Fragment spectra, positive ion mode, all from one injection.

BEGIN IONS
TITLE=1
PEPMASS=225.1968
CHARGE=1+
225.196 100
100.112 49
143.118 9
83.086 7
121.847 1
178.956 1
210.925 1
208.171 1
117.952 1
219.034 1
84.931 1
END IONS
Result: [M+H]+ of C13H24N2O: Dicyclohexylurea, O=C(NC1CCCCC1)NC1CCCCC1. Class: Organic carbonic acids and derivatives. Estimated probability 0.98. RT = 4.2 min.
Annotated peaks: 83.086 C6H11+ loss of C7H14N2O; 100.112 C6H14N+ loss of C7H11NO; 143.118 C7H15N2O+ loss of C6H10; 225.196 C13H25N2O+ (precursor)
Candidates for C13H24N2O [M+H]+, with the chance of each: Dicyclohexylurea, O=C(NC1CCCCC1)NC1CCCCC1, p=98%; none of these, p=2%

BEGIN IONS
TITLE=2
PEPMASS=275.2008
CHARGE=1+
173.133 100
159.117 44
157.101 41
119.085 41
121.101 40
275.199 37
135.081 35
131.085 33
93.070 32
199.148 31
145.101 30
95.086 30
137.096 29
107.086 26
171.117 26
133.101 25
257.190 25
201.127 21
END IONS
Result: Ion formula C18H27O2+; adduct and structure open. Class: Prenol lipids. Estimated probability 1.00. RT = 4.6 min.
Annotated peaks: 93.070 C7H9+ loss of C11H18O2; 95.086 C7H11+ loss of C11H16O2; 107.086 C8H11+ loss of C10H16O2; 119.085 C9H11+ loss of C9H16O2; 121.101 C9H13+ loss of C9H14O2; 131.085 C10H11+ loss of C8H16O2; 133.101 C10H13+ loss of C8H14O2; 135.081 C9H11O+ loss of C9H16O; 137.096 C9H13O+ loss of C9H14O; 145.101 C11H13+ loss of C7H14O2; 157.101 C12H13+ loss of C6H14O2; 159.117 C12H15+ loss of C6H12O2; 171.117 C13H15+ loss of C5H12O2; 173.133 C13H17+ loss of C5H10O2; 199.148 C15H19+ loss of C3H8O2; 201.127 C14H17O+ loss of C4H10O; 257.190 C18H25O+ loss of H2O; 275.199 C18H27O2+ (precursor)

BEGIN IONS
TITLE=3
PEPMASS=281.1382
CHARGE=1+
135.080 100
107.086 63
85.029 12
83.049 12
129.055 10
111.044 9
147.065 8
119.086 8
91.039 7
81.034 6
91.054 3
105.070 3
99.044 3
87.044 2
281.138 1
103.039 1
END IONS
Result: Ion formula C15H21O5+; adduct and structure open. Estimated probability 0.99. RT = 4.8 min.
Annotated peaks: 81.034 C5H5O+; 83.049 C5H7O+ loss of C10H14O4; 85.029 C4H5O2+ loss of C11H16O3; 91.039 C3H7O3+ loss of C12H14O2; 107.086 C8H11+ loss of C7H10O5; 111.044 C6H7O2+ loss of C9H14O3; 119.086 C9H11+ loss of C6H10O5; 129.055 C6H9O3+ loss of C9H12O2; 135.080 C9H11O+ loss of C6H10O4; 147.065 C6H11O4+ loss of C9H10O; 281.138 C15H21O5+ (precursor)
Candidates for C15H22O6 [M+H-H2O]+, with the chance of each: Cc1ccc(C2OC(CO)C(O)C(C(O)CO)O2)cc1C, p=9%; Cc1ccc(C2OCC(O)C(C(O)C(O)CO)O2)c(C)c1, p=5%; none of these, p=86%

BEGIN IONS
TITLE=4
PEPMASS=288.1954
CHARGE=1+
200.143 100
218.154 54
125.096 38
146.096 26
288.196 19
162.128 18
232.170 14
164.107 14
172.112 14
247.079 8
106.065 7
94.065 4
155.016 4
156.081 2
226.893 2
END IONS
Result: Ion formula C18H26NO2+; adduct and structure open. Estimated probability 0.99. RT = 4.9 min.
Annotated peaks: 106.065 C7H8N+ loss of C11H18O2; 125.096 C8H13O+ loss of C10H13NO; 146.096 C10H12N+ loss of C8H14O2; 162.128 C11H16N+ loss of C7H10O2; 164.107 C10H14NO+ loss of C8H12O; 172.112 C12H14N+ loss of C6H12O2; 200.143 C14H18N+ loss of C4H8O2; 218.154 C14H20NO+ loss of C4H6O; 232.170 C15H22NO+ loss of C3H4O; 288.196 C18H26NO2+ (precursor)

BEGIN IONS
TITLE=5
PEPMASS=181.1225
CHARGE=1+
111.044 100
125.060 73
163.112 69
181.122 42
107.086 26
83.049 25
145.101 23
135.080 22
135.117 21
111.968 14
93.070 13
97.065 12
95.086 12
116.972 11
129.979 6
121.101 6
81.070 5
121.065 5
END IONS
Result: Ion formula C11H17O2+; adduct and structure open. Estimated probability 1.00. RT = 4.9 min.
Annotated peaks: 81.070 C6H9+ loss of C5H8O2; 83.049 C5H7O+ loss of C6H10O; 93.070 C7H9+ loss of C4H8O2; 95.086 C7H11+ loss of C4H6O2; 97.065 C6H9O+ loss of C5H8O; 107.086 C8H11+ loss of C3H6O2; 111.044 C6H7O2+ loss of C5H10; 121.065 C8H9O+ loss of C3H8O; 121.101 C9H13+ loss of C2H4O2; 125.060 C7H9O2+ loss of C4H8; 135.080 C9H11O+ loss of C2H6O; 135.117 C10H15+ loss of CH2O2; 145.101 C11H13+ loss of 2 H2O; 163.112 C11H15O+ loss of H2O; 181.122 C11H17O2+ (precursor)

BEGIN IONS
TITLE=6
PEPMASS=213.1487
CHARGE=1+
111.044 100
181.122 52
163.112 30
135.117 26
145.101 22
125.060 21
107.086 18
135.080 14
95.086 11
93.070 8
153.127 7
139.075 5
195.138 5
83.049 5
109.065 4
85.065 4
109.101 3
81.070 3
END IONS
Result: C12H21O3+; most likely C12H20O3 as [M+H]+. No structure assigned. Estimated probability 0.95. RT = 4.9 min.
Annotated peaks: 83.049 C5H7O+ loss of C7H14O2; 93.070 C7H9+ loss of C5H12O3; 95.086 C7H11+ loss of C5H10O3; 107.086 C8H11+ loss of C4H10O3; 111.044 C6H7O2+ loss of C6H14O; 125.060 C7H9O2+ loss of C5H12O; 135.080 C9H11O+ loss of C3H10O2; 135.117 C10H15+ loss of C2H6O3; 139.075 C8H11O2+ loss of C4H10O; 145.101 C11H13+ loss of CH8O3; 153.127 C10H17O+ loss of C2H4O2; 163.112 C11H15O+ loss of CH6O2; 181.122 C11H17O2+ loss of CH4O; 195.138 C12H19O2+ loss of H2O

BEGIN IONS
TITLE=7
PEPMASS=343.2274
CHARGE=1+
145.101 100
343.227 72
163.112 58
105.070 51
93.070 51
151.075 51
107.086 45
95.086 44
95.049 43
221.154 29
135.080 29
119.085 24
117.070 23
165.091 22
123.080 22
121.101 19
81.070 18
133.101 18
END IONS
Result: Ion formula C22H31O3+; adduct and structure open. Estimated probability 1.00. RT = 4.9 min.
Annotated peaks: 81.070 C6H9+; 93.070 C7H9+; 95.049 C6H7O+; 95.086 C7H11+; 105.070 C8H9+; 107.086 C8H11+; 117.070 C9H9+; 119.085 C9H11+; 121.101 C9H13+; 123.080 C8H11O+; 133.101 C10H13+; 135.080 C9H11O+; 145.101 C11H13+ loss of C11H18O3; 151.075 C9H11O2+ loss of C13H20O; 163.112 C11H15O+ loss of C11H16O2; 165.091 C10H13O2+ loss of C12H18O; 221.154 C14H21O2+ loss of C8H10O; 343.227 C22H31O3+ (precursor)

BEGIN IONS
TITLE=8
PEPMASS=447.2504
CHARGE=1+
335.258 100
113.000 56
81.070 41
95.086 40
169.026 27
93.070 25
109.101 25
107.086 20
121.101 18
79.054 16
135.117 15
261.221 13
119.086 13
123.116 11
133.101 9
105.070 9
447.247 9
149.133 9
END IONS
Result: C22H40O7P+; most likely C22H39O7P as [M+H]+. No structure assigned. Estimated probability 0.98. RT = 5.0 min.
Annotated peaks: 79.054 C6H7+; 81.070 C6H9+; 93.070 C7H9+; 95.086 C7H11+; 105.070 C8H9+; 107.086 C8H11+; 109.101 C8H13+; 113.000 CH6O4P+; 119.086 C9H11+; 121.101 C9H13+; 123.116 C9H15+; 133.101 C10H13+; 135.117 C10H15+; 149.133 C11H17+; 169.026 C4H10O5P+; 261.221 C18H29O+ loss of C4H11O6P; 335.258 C21H35O3+ loss of CH5O4P; 447.247 C22H40O7P+ (precursor)
Candidates for C22H39O7P [M+H]+, with the chance of each: CCC=CCC=CCC=CCCCCCCCC(=O)OCC(O)COP(=O)(O)OC (in silico), p=11%; CCC=CCC=CCC=CCCCCCCCC(=O)OC(CO)COP(=O)(O)OC (in silico), p=4%; none of these, p=85%

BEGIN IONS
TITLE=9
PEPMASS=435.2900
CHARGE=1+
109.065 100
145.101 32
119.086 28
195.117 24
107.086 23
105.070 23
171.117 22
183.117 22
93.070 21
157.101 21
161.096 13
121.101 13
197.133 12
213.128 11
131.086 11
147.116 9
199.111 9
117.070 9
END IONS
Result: Ion formula C29H39O3+; adduct and structure open. Estimated probability 0.98. RT = 5.0 min.
Annotated peaks: 93.070 C7H9+; 105.070 C8H9+; 107.086 C8H11+; 109.065 C7H9O+; 117.070 C9H9+; 119.086 C9H11+; 121.101 C9H13+; 131.086 C10H11+; 145.101 C11H13+; 147.116 C11H15+; 157.101 C12H13+; 161.096 C11H13O+; 171.117 C13H15+; 183.117 C14H15+; 195.117 C15H15+; 197.133 C15H17+; 199.111 C14H15O+; 213.128 C15H17O+

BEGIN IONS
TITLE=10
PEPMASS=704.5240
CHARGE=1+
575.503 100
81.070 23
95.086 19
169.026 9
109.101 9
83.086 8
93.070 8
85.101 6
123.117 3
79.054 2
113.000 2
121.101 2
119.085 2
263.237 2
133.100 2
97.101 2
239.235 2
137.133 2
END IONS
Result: Ion formula C38H75NO8P+; adduct and structure open. Estimated probability 1.00. RT = 5.0 min.
Annotated peaks: 81.070 C6H9+; 83.086 C6H11+; 85.101 C6H13+; 93.070 C7H9+; 95.086 C7H11+; 109.101 C8H13+; 169.026 C4H10O5P+; 575.503 C37H67O4+ loss of CH8NO4P

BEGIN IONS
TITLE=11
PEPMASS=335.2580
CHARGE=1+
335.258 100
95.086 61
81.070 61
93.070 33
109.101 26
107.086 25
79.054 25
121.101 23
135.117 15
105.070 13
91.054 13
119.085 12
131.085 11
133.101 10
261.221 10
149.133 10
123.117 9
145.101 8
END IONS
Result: Ion formula C21H35O3+; adduct and structure open. May be an in-source fragment. Estimated probability 1.00. RT = 5.0 min.
Annotated peaks: 79.054 C6H7+; 81.070 C6H9+; 91.054 C7H7+; 93.070 C7H9+; 95.086 C7H11+; 105.070 C8H9+; 107.086 C8H11+; 109.101 C8H13+; 119.085 C9H11+; 121.101 C9H13+; 123.117 C9H15+; 131.085 C10H11+; 133.101 C10H13+; 135.117 C10H15+; 145.101 C11H13+ loss of C10H22O3; 149.133 C11H17+ loss of C10H18O3; 261.221 C18H29O+ loss of C3H6O2; 335.258 C21H35O3+ (precursor)

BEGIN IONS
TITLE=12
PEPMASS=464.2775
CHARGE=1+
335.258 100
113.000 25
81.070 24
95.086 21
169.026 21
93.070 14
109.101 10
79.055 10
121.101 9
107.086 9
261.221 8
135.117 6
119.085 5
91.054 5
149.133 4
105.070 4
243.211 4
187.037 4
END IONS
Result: C22H43NO7P+; most likely C22H39O7P as [M+NH4]+. No structure assigned. Estimated probability 0.98. RT = 5.0 min.
Annotated peaks: 79.055 C6H7+; 81.070 C6H9+; 91.054 C7H7+; 93.070 C7H9+; 95.086 C7H11+; 105.070 C8H9+; 107.086 C8H11+; 109.101 C8H13+; 113.000 CH6O4P+; 119.085 C9H11+; 121.101 C9H13+; 135.117 C10H15+; 149.133 C11H17+; 169.026 C4H10O5P+; 243.211 C18H27+; 261.221 C18H29O+; 335.258 C21H35O3+ loss of CH8NO4P
Candidates for C22H39O7P [M+NH4]+, with the chance of each: CCC=CCC=CCC=CCCCCCCCC(=O)OCC(O)COP(=O)(O)OC (in silico), p=16%; CCC=CCC=CCC=CCCCCCCCC(=O)OC(CO)COP(=O)(O)OC (in silico), p=3%; none of these, p=81%

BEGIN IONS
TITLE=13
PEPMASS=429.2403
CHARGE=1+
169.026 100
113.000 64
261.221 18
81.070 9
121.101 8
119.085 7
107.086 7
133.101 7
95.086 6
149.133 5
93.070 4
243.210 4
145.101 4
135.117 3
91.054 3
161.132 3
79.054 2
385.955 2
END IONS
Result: Ion formula C22H38O6P+; adduct and structure open. Another ion of the same compound would help confirm this. Estimated probability 0.95. RT = 5.0 min.
Annotated peaks: 81.070 C6H9+; 95.086 C7H11+; 107.086 C8H11+; 113.000 CH6O4P+; 119.085 C9H11+; 121.101 C9H13+; 133.101 C10H13+; 149.133 C11H17+; 169.026 C4H10O5P+; 261.221 C18H29O+ loss of C4H9O5P

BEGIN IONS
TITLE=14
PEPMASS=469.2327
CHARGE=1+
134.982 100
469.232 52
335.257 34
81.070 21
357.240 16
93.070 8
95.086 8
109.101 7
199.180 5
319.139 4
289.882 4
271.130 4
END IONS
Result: C22H39NaO7P+; most likely C22H39O7P as [M+Na]+. No structure assigned. Estimated probability 0.95. RT = 5.0 min.
Annotated peaks: 81.070 C6H9+; 93.070 C7H9+; 95.086 C7H11+; 109.101 C8H13+; 134.982 CH5NaO4P+; 469.232 C22H39NaO7P+ (precursor)

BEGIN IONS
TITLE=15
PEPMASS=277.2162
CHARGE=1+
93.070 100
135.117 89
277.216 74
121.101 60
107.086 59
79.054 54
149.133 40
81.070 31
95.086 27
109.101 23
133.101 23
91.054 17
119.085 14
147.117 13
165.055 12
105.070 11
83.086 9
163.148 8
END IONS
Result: Ion formula C18H29O2+; adduct and structure open. Estimated probability 1.00. RT = 5.1 min.
Annotated peaks: 79.054 C6H7+ loss of C12H22O2; 81.070 C6H9+ loss of C12H20O2; 83.086 C6H11+ loss of C12H18O2; 91.054 C7H7+ loss of C11H22O2; 93.070 C7H9+ loss of C11H20O2; 95.086 C7H11+ loss of C11H18O2; 105.070 C8H9+ loss of C10H20O2; 107.086 C8H11+ loss of C10H18O2; 109.101 C8H13+ loss of C10H16O2; 119.085 C9H11+ loss of C9H18O2; 121.101 C9H13+ loss of C9H16O2; 133.101 C10H13+ loss of C8H16O2; 135.117 C10H15+ loss of C8H14O2; 147.117 C11H15+ loss of C7H14O2; 149.133 C11H17+ loss of C7H12O2; 163.148 C12H19+ loss of C6H10O2; 277.216 C18H29O2+ (precursor)

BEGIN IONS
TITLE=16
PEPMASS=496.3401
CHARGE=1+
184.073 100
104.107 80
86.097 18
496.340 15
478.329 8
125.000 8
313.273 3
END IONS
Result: Fragments are those of a lysophosphatidylcholine. Mass fits LPC 16:0, C24H50NO7P, as [M+H]+. RT = 5.1 min.
Annotated peaks: 86.097 C5H12N+; 104.107 C5H14NO+; 125.000 C2H6O4P+; 184.073 C5H15NO4P+; 478.329 C24H49NO6P+ loss of H2O; 496.340 C24H51NO7P+ (precursor)

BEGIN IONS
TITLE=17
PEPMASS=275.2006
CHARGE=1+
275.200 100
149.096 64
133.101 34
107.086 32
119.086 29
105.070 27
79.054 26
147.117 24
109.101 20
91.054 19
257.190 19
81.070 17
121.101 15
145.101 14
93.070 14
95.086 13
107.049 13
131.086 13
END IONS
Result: Ion formula C18H27O2+; adduct and structure open. Class: Fatty Acyls. Estimated probability 1.00. RT = 5.1 min.
Annotated peaks: 79.054 C6H7+ loss of C12H20O2; 81.070 C6H9+ loss of C12H18O2; 91.054 C7H7+ loss of C11H20O2; 93.070 C7H9+ loss of C11H18O2; 95.086 C7H11+ loss of C11H16O2; 105.070 C8H9+ loss of C10H18O2; 107.049 C7H7O+ loss of C11H20O; 107.086 C8H11+ loss of C10H16O2; 109.101 C8H13+ loss of C10H14O2; 119.086 C9H11+ loss of C9H16O2; 121.101 C9H13+ loss of C9H14O2; 131.086 C10H11+ loss of C8H16O2; 133.101 C10H13+ loss of C8H14O2; 145.101 C11H13+ loss of C7H14O2; 147.117 C11H15+ loss of C7H12O2; 149.096 C10H13O+ loss of C8H14O; 257.190 C18H25O+ loss of H2O; 275.200 C18H27O2+ (precursor)

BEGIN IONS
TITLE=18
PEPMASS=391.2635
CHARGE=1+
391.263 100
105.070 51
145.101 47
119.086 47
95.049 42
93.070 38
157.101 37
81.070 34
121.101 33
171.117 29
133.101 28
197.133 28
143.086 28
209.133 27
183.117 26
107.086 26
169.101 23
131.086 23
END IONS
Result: Ion formula probably C27H35O2+. Estimated probability 0.81. RT = 5.1 min.
Annotated peaks: 81.070 C6H9+; 93.070 C7H9+; 95.049 C6H7O+; 105.070 C8H9+; 107.086 C8H11+; 119.086 C9H11+; 121.101 C9H13+; 131.086 C10H11+; 133.101 C10H13+; 143.086 C11H11+; 145.101 C11H13+; 157.101 C12H13+; 169.101 C13H13+; 171.117 C13H15+; 183.117 C14H15+; 197.133 C15H17+ loss of C12H18O2; 209.133 C16H17+ loss of C11H18O2; 391.263 C27H35O2+ (precursor)

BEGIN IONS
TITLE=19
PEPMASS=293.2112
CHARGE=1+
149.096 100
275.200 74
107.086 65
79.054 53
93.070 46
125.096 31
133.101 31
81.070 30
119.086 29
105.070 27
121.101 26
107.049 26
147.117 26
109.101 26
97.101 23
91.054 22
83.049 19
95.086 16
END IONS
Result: Ion formula C18H29O3+; adduct and structure open. Class: Fatty Acyls. Estimated probability 1.00. RT = 5.2 min.
Annotated peaks: 79.054 C6H7+; 81.070 C6H9+; 83.049 C5H7O+; 91.054 C7H7+; 93.070 C7H9+; 95.086 C7H11+ loss of C11H18O3; 97.101 C7H13+ loss of C11H16O3; 105.070 C8H9+ loss of C10H20O3; 107.049 C7H7O+ loss of C11H22O2; 107.086 C8H11+ loss of C10H18O3; 109.101 C8H13+ loss of C10H16O3; 119.086 C9H11+ loss of C9H18O3; 121.101 C9H13+ loss of C9H16O3; 125.096 C8H13O+ loss of C10H16O2; 133.101 C10H13+ loss of C8H16O3; 147.117 C11H15+ loss of C7H14O3; 149.096 C10H13O+ loss of C8H16O2; 275.200 C18H27O2+ loss of H2O

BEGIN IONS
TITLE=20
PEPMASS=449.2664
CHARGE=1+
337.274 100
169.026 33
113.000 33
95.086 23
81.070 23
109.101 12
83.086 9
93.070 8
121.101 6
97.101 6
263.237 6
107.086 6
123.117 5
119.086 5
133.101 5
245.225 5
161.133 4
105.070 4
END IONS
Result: C22H42O7P+; most likely C22H41O7P as [M+H]+. No structure assigned. Estimated probability 0.97. RT = 5.2 min.
Annotated peaks: 81.070 C6H9+; 83.086 C6H11+; 93.070 C7H9+; 95.086 C7H11+; 97.101 C7H13+; 107.086 C8H11+; 109.101 C8H13+; 113.000 CH6O4P+; 119.086 C9H11+; 121.101 C9H13+; 123.117 C9H15+; 133.101 C10H13+; 169.026 C4H10O5P+; 263.237 C18H31O+ loss of C4H11O6P; 337.274 C21H37O3+ loss of CH5O4P
Candidates for C22H41O7P [M+H]+, with the chance of each: CCCCCC=CCC=CCCCCCCCC(=O)OCC(O)COP(=O)(O)OC, p=44%; CCCCCC=CCC=CCCCCCCCC(=O)OC(CO)COP(=O)(O)OC (in silico), p=5%; none of these, p=51%

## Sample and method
Sample origin: Cucumis melo (melon)
Mass spectrometer: Q Exactive
Study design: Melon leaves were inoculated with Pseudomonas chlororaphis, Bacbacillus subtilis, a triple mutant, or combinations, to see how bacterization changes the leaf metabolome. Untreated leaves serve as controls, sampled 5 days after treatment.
Sample metadata: material: leaves; time: 5 days; treatment: untreated control
Title: bacterized leaves
Tags: Leaves changes after bacterization
